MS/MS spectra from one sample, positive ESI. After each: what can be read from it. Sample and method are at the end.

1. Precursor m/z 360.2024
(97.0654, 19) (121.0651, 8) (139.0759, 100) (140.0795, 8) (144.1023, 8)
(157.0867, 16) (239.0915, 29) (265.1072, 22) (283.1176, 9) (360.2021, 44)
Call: The ion is C17H30NO7+. Likely class: Fatty Acyls. Confidence 0.97. RT 158 s.
Annotated peaks: 97.0654 C6H9O+; 121.0651 C8H9O+; 139.0759 C8H11O2+; 144.1023 C7H14NO2+; 157.0867 C8H13O3+; 265.1072 C14H17O5+ (C3H13NO2 lost); 283.1176 C14H19O6+ (C3H11NO lost); 360.2021 precursor

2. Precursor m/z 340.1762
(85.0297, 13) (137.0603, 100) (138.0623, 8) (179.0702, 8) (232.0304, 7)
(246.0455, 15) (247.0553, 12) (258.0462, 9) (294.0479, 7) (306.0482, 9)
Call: The ion is C17H26NO6+. Confidence 0.94. RT 160 s.
Annotated peaks: 85.0297 C4H5O2+; 137.0603 C8H9O2+; 179.0702 C10H11O3+

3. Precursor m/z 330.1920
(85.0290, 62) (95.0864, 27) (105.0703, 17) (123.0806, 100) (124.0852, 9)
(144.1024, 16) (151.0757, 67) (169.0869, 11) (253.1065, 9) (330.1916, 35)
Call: CAR 9:2;O2, C16H27NO6, [M+H]+; acylcarnitine by its class-specific fragments. RT 166 s.
Annotated peaks: 85.0290 C4H5O2+; 95.0864 C7H11+; 105.0703 C8H9+; 123.0806 C8H11O+; 144.1024 C7H14NO2+; 151.0757 C9H11O2+; 169.0869 C9H13O3+; 330.1916 precursor

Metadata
Organism: Homo sapiens
Acquired on: maXis
Study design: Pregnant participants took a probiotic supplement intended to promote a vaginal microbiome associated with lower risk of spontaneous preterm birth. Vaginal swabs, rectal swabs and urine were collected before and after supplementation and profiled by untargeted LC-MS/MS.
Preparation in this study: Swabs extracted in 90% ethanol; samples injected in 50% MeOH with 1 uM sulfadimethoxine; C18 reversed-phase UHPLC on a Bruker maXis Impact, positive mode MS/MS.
Sample: material: urine; clinical group: pregnant; treatment: before probiotic supplement; method: C18 RP-UHPLC, positive, Bruker maXis Impact
Title: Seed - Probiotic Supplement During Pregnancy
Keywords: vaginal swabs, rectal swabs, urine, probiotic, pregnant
